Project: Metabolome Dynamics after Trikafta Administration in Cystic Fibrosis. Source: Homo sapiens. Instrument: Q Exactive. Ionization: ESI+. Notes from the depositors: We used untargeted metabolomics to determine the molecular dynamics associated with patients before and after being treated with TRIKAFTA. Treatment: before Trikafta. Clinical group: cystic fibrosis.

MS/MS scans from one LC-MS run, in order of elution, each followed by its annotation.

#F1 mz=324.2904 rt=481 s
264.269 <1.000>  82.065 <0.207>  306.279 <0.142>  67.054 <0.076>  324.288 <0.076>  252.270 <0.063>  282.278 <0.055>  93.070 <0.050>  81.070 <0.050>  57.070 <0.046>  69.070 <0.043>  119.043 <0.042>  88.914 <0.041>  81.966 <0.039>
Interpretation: The ion is C20H38NO2+. Estimated probability 1.00.
Peaks: m/z 57.070 C4H9+; m/z 67.054 C5H7+; m/z 69.070 C5H9+; m/z 81.070 C6H9+; m/z 82.065 C5H8N+; m/z 93.070 C7H9+; m/z 264.269 C18H34N+ (C2H4O2 lost); m/z 306.279 C20H36NO+ (H2O lost); m/z 324.288 C20H38NO2+ (precursor)

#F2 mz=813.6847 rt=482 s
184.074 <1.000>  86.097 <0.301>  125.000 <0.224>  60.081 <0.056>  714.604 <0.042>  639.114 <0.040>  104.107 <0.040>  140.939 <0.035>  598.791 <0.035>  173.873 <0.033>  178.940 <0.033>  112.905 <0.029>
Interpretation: [M+H]+ of SM 42:2;O2, C47H93N2O6P (rule-based lipid annotation).
Peaks: m/z 60.081 C3H10N+; m/z 86.097 C5H12N+; m/z 104.107 C5H14NO+; m/z 125.000 C2H6O4P+; m/z 184.074 C5H15NO4P+

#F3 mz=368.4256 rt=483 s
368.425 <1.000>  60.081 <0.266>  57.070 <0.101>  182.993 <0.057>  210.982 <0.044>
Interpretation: The ion is C25H54N+. Class: Organonitrogen compounds. Estimated probability 0.98.
Ranked candidates for C25H54N [M]+: docosyl(trimethyl)azanium, CCCCCCCCCCCCCCCCCCCCCC[N+](C)(C)C: 0.30; methyltrioctylammonium, CCCCCCCC[N+](C)(CCCCCCCC)CCCCCCCC: 0.05; docosan-6-yl(trimethyl)azanium, CCCCCCCCCCCCCCCCC(CCCCC)[N+](C)(C)C: 0.04; docosan-5-yl(trimethyl)azanium, CCCCCCCCCCCCCCCCCC(CCCC)[N+](C)(C)C: 0.03; none of these: 0.58
Peaks: m/z 57.070 C4H9+; m/z 60.081 C3H10N+; m/z 368.425 C25H54N+ (precursor)

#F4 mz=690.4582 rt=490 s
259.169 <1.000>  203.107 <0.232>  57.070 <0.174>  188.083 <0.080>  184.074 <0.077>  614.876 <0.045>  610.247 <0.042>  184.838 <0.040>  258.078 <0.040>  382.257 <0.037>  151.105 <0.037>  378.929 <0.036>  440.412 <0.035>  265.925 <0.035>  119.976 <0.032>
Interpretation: Unknown.

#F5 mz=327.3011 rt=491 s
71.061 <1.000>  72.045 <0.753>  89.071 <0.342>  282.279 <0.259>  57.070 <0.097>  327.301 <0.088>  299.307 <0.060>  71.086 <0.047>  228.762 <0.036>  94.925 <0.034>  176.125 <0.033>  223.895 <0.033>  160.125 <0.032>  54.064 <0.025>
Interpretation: C19H39N2O2+; most likely C19H38N2O2 as [M+H]+. No structure assigned. Estimated probability 0.94.
Ranked candidates for C19H38N2O2 [M+H]+: CCCCCCCCCCCCCCCC(=O)NCCNC=O (in silico): 0.07; N-(3-amino-3-oxopropyl)hexadecanamide, CCCCCCCCCCCCCCCC(=O)NCCC(N)=O: 0.04; none of these: 0.89
Peaks: m/z 57.070 C4H9+; m/z 71.061 C3H7N2+; m/z 71.086 C5H11+; m/z 72.045 C3H6NO+; m/z 89.071 C3H9N2O+; m/z 282.279 C18H36NO+ (CH3NO lost); m/z 299.307 C18H39N2O+ (CO lost); m/z 327.301 C19H39N2O2+ (precursor)
